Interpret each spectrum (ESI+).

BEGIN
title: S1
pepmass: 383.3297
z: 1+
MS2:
(383.3291 100) = precursor;
(81.0702 24) = C6H9+;
(270.9322 6);
(133.9557 6);
(151.1709 6);
(119.0854 6) = C9H11+
END
Composition C27H43O+; not identified further. Class: Steroids and steroid derivatives. Estimated probability 0.91. Retention 371 s.
Chance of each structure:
  11% CC(C)CCCC(C)C1CCC2C3C=CC4(OO)CC(O)CCC4(C)C3CCC12C as [M+H-2H2O]+
  8% CCC(C=CC(C)C1CCC2C1CCC1C3CCC(=O)C=C3CCC12)C(C)C as [M+H]+
  6% CC(C)CCCC(C)C1CCC2C3C(O)C4OC45CC(O)CCC5(C)C3CCC12C as [M+H-2H2O]+
  4% CC(C)CCCC(C)C1CCC2C3CC(=O)C4=CC=CCC4(C)C3CCC12C as [M+H]+
  71% something else

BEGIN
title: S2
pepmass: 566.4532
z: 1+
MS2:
(104.1071 100) = C5H14NO+;
(566.4526 38) = precursor;
(86.0967 16) = C5H12N+;
(184.0728 14) = C5H15NO4P+;
(124.9996 9) = C2H6O4P+;
(60.0814 6) = C3H10N+
END
Composition C30H65NO6P+; not identified further. Class: Glycerophospholipids. Estimated probability 1.00. Retention 372 s.

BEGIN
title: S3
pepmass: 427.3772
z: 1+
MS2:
(203.1271 100) = C10H19O4+;
(207.0557 46);
(139.1115 39) = C9H15O+;
(185.1169 36) = C10H17O3+;
(121.1012 27) = C9H13+;
(71.0861 14) = C5H11+;
(57.0704 11) = C4H9+;
(315.2505 9);
(81.0704 9) = C6H9+;
(150.9066 7);
(87.0110 6)
END
Likely formula C26H50O4 ([M+H]+, ion C26H51O4+). Class: Fatty Acyls. Estimated probability 0.96. Retention 374 s.
Chance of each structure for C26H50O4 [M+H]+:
  30% bis (2ethylhexyl) sebacate, CCCCC(CC)COC(=O)CCCCCCCCC(=O)OCC(CC)CCCC
  15% Dioctyl sebacate, CCCCCCCCOC(=O)CCCCCCCCC(=O)OCCCCCCCC
  5% bis(6-methylheptyl) decanedioate, CC(C)CCCCCOC(=O)CCCCCCCCC(=O)OCCCCCC(C)C
  3% bis(2,2,4-trimethylpentyl) decanedioate, CC(C)CC(C)(C)COC(=O)CCCCCCCCC(=O)OCC(C)(C)CC(C)C
  47% something else

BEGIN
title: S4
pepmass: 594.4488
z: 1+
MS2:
(184.0729 100) = C5H15NO4P+;
(104.1071 74) = C5H14NO+;
(594.4473 44) = precursor;
(86.0967 20) = C5H12N+;
(487.1484 4);
(522.5708 4);
(288.8130 4);
(478.6801 4);
(390.8646 3);
(124.9995 3)
END
LPC 23:0, C31H64NO7P, [M+H]+; lysophosphatidylcholine by its class-specific fragments. Retention 378 s.

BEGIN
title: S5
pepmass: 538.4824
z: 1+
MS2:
(85.0288 100) = C4H5O2+;
(538.4814 72) = precursor;
(60.0813 6) = C3H10N+;
(71.0860 5) = C5H11+;
(89.0598 4);
(363.7701 4);
(165.1601 4);
(447.3709 3);
(212.7810 3);
(61.9784 3)
END
Composition C33H64NO4+; not identified further. Class: Fatty Acyls. Estimated probability 0.98. Retention 379 s.

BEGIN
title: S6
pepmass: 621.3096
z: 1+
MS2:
(223.0511 100) = C11H12O3P+;
(621.3100 63) = precursor;
(509.1829 60);
(565.2473 52) = C29H43O7P2+;
(279.1138 47) = C15H20O3P+;
(57.0706 36) = C4H9+;
(453.1221 34) = C21H27O7P2+;
(335.1764 31);
(271.2052 27) = C19H27O+;
(397.0599 12) = C17H19O7P2+;
(215.1429 10) = C15H19O+;
(433.1547 10) = C19H31O7P2+;
(147.1169 9) = C11H15+;
(137.9317 8);
(297.1248 8) = C15H22O4P+;
(147.0216 7) = C5H8O3P+;
(182.9985 7);
(334.3822 6);
(517.0393 6);
(143.0849 6) = C11H11+;
(146.9438 5)
END
Likely formula C33H50O7P2 ([M+H]+, ion C33H51O7P2+). Estimated probability 0.95. Retention 380 s.
Chance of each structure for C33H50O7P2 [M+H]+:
  30% CC(C)(C)c1ccc(OP2OCC3(CO2)COP(=O)(Oc2ccc(C(C)(C)C)cc2C(C)(C)C)OC3)c(C(C)(C)C)c1
  3% CC(C)(C)c1ccc(OP2(=O)OCC3(CO2)COP(=O)(c2ccc(C(C)(C)C)cc2C(C)(C)C)OC3)c(C(C)(C)C)c1 (in silico)
  67% something else

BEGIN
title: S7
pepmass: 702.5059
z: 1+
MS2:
(184.0728 100) = C5H15NO4P+;
(86.0968 14) = C5H12N+;
(702.5045 11) = precursor;
(124.9997 9) = C2H6O4P+
END
[M+H]+ of PC 30:2, C38H72NO8P (rule-based lipid annotation). Only the total of carbons and double bonds is known. Retention 387 s.

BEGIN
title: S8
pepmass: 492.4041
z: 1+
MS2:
(149.0228 100) = C8H5O3+;
(85.1015 57) = C6H13+;
(71.0861 42) = C5H11+;
(57.0704 25) = C4H9+;
(167.0340 12) = C8H7O4+;
(99.1167 10) = C7H15+;
(307.1883 9);
(374.8474 8);
(121.0542 6)
END
Likely formula C30H50O4 ([M+NH4]+, ion C30H54NO4+). Class: Benzene and substituted derivatives. Estimated probability 0.93. Retention 391 s.
Chance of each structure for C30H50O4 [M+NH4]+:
  15% Diundecyl phthalate, CCCCCCCCCCCOC(=O)c1ccccc1C(=O)OCCCCCCCCCCC
  11% bis(9-methyldecyl) benzene-1,2-dicarboxylate, CC(C)CCCCCCCCOC(=O)c1ccccc1C(=O)OCCCCCCCCC(C)C
  4% 1-O-decyl 2-O-dodecyl benzene-1,2-dicarboxylate, CCCCCCCCCCCCOC(=O)c1ccccc1C(=O)OCCCCCCCCCC
  70% something else

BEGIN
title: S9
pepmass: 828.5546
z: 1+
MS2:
(184.0730 100) = C5H15NO4P+;
(86.0969 15) = C5H12N+;
(124.9995 10) = C2H6O4P+;
(828.5566 4) = precursor;
(114.9624 2);
(248.1623 2);
(499.2592 2);
(71.0737 2);
(211.0722 2)
END
[M+H]+ of PC 40:9, C48H78NO8P (rule-based lipid annotation). Sum composition; the individual chains are not resolved. Retention 392 s.

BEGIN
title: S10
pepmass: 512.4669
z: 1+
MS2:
(85.0288 100) = C4H5O2+;
(512.4676 61) = precursor;
(207.0809 23);
(60.0815 10) = C3H10N+;
(89.0599 6);
(71.0858 5) = C5H11+;
(133.0854 4);
(465.3188 3);
(305.7233 3)
END
Composition C31H62NO4+; not identified further. Class: Fatty Acyls. Estimated probability 1.00. Retention 399 s.

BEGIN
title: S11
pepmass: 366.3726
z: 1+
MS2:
(366.3719 100) = precursor;
(83.0860 25) = C6H11+;
(349.3456 20) = C24H45O+;
(97.1015 16) = C7H13+;
(95.0860 16) = C7H11+;
(69.0704 15) = C5H9+;
(109.1016 13) = C8H13+;
(81.0706 9) = C6H9+;
(111.1171 7) = C8H15+;
(71.0860 6) = C5H11+;
(135.1166 6) = C10H15+;
(121.1014 6) = C9H13+;
(67.0548 5) = C5H7+;
(57.0705 4) = C4H9+;
(322.7684 4);
(244.9688 4);
(322.8153 4);
(61.9313 3)
END
Composition C24H48NO+; not identified further. Estimated probability 1.00. Retention 411 s.

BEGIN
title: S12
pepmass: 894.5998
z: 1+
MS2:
(184.0730 100) = C5H15NO4P+;
(86.0968 19) = C5H12N+;
(125.0000 13) = C2H6O4P+;
(207.0852 9);
(894.5994 7) = precursor
END
Precursor ion composition C53H85NO8P+; no structure assigned. Retention 411 s.

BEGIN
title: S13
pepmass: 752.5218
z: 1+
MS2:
(184.0727 100) = C5H15NO4P+;
(86.0968 16) = C5H12N+;
(206.9492 10);
(124.9996 9) = C2H6O4P+;
(752.5210 3) = precursor
END
[M+H]+ of PC 34:5, C42H74NO8P (rule-based lipid annotation). Retention 413 s.

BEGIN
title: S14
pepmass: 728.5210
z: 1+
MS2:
(184.0729 100) = C5H15NO4P+;
(86.0968 18) = C5H12N+;
(206.8067 13);
(728.5161 8) = precursor;
(125.0000 7) = C2H6O4P+;
(60.0815 4);
(698.1596 2)
END
Fragments are those of a phosphatidylcholine. Mass fits PC 32:3, C40H74NO8P, as [M+H]+. Only the total of carbons and double bonds is known. Retention 418 s.

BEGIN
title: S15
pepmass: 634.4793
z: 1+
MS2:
(184.0727 100) = C5H15NO4P+;
(104.1071 83) = C5H14NO+;
(634.4781 43) = precursor;
(86.0968 24) = C5H12N+;
(124.9995 8) = C2H6O4P+;
(60.0814 7) = C3H10N+;
(533.8767 4);
(343.3119 4);
(411.0977 4);
(61.0235 3)
END
Likely formula C34H68NO7P ([M+H]+, ion C34H69NO7P+). Class: Glycerophospholipids. Estimated probability 0.97. Retention 429 s.

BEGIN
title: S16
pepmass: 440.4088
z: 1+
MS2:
(440.4086 100) = precursor;
(156.1380 91) = C9H18NO+;
(325.3098 22) = C21H41O2+;
(114.0915 8) = C6H12NO+;
(174.1480 7) = C9H20NO2+;
(98.0968 5) = C6H12N+;
(87.0442 5) = C4H7O2+;
(71.0860 5) = C5H11+;
(104.9790 4)
END
Likely formula C27H53NO3 ([M+H]+, ion C27H54NO3+). Class: Fatty Acyls. Estimated probability 0.93. Retention 429 s.

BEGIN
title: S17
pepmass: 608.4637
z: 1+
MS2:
(184.0729 100) = C5H15NO4P+;
(104.1071 82) = C5H14NO+;
(608.4642 44) = precursor;
(86.0967 30) = C5H12N+;
(124.9998 11) = C2H6O4P+;
(60.0814 9) = C3H10N+;
(590.4568 4) = C32H65NO6P+;
(206.8744 4);
(71.0733 2)
END
Fragments are those of a lysophosphatidylcholine. Mass fits LPC 24:0, C32H66NO7P, as [M+H]+. Retention 443 s.

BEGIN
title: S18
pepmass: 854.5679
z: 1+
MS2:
(184.0728 100) = C5H15NO4P+;
(86.0967 21) = C5H12N+;
(124.9999 12) = C2H6O4P+;
(854.5671 7) = precursor
END
[M+H]+ of PC 42:10, C50H80NO8P (rule-based lipid annotation). Only the total of carbons and double bonds is known. Retention 443 s.

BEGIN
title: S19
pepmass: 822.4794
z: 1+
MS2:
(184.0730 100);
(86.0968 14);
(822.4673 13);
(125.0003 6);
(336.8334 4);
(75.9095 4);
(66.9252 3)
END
No annotation. Retention 447 s.

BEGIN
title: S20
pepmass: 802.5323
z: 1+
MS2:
(146.9814 100) = C2H5NaO4P+;
(802.5345 65) = precursor;
(86.0968 56) = C5H12N+;
(184.0730 28);
(619.4675 21);
(743.4602 20) = C41H69NaO8P+;
(81.0704 14) = C6H9+;
(67.0548 14) = C5H7+;
(95.0859 14) = C7H11+;
(219.1737 12) = C15H23O+;
(93.0701 11) = C7H9+;
(79.0546 10) = C6H7+;
(597.4849 9);
(107.0854 6) = C8H11+;
(71.0734 6);
(109.1014 5) = C8H13+;
(121.1009 5) = C9H13+;
(91.0544 5) = C7H7+;
(207.0999 5) = C10H16NaO3+;
(220.1768 5);
(69.0702 2);
(119.0856 2)
END
Composition C44H78NNaO8P+; not identified further. Class: Glycerophospholipids. Estimated probability 0.94. Retention 453 s.

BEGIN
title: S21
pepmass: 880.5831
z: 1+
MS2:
(184.0730 100) = C5H15NO4P+;
(86.0967 24) = C5H12N+;
(124.9999 5) = C2H6O4P+;
(880.5772 4) = precursor;
(629.4946 3);
(334.8388 3);
(278.9041 3);
(133.1072 3);
(471.5183 3);
(383.0847 3);
(361.8318 3)
END
Level 3: PC 44:11 | C52H82NO8P | [M+H]+. Sum composition; the individual chains are not resolved. Retention 458 s.

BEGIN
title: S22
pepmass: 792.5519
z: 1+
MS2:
(184.0728 100) = C5H15NO4P+;
(86.0968 23) = C5H12N+;
(206.7975 17);
(792.5504 10) = precursor;
(124.9995 9) = C2H6O4P+;
(414.4149 3);
(707.6112 3);
(718.2380 2);
(60.0814 2);
(275.2190 2)
END
Composition C45H79NO8P+; not identified further. Class: Glycerophospholipids. Estimated probability 0.99. Retention 460 s.

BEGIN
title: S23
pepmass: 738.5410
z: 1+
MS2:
(184.0727 100) = C5H15NO4P+;
(86.0967 18) = C5H12N+;
(124.9996 11) = C2H6O4P+;
(738.5405 4) = precursor;
(104.1068 3);
(597.4996 3);
(249.2654 2);
(250.9467 2);
(97.9449 2);
(151.9890 2);
(160.9913 2);
(278.7254 2)
END
[M+H]+ of PC O-34:5, C42H76NO7P (rule-based lipid annotation). Only the total of carbons and double bonds is known. Retention 475 s.

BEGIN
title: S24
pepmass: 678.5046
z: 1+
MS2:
(184.0728 100) = C5H15NO4P+;
(86.0967 17) = C5H12N+;
(185.0765 11);
(186.0772 9);
(124.9997 9) = C2H6O4P+;
(678.5070 8) = precursor
END
phosphatidylcholine; PC 28:0; C36H72NO8P; [M+H]+. Only the total of carbons and double bonds is known. Retention 478 s.

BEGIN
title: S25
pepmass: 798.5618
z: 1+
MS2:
(184.0730 100) = C5H15NO4P+;
(86.0969 17) = C5H12N+;
(124.9996 11) = C2H6O4P+;
(798.5591 9) = precursor;
(60.0814 2)
END
Lipid PC 36:4;O (C44H80NO9P, [M+H]+); chains and positions are not fixed. Estimated probability 0.97. Retention 481 s.

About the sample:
Organism: Homo sapiens
Instrument: Q-Exactive HF
Run details: time: before training; treatment: before mindfulness training (control)
Project: Metabolomic and lipidomic analysis of mindfulness treatment
Repository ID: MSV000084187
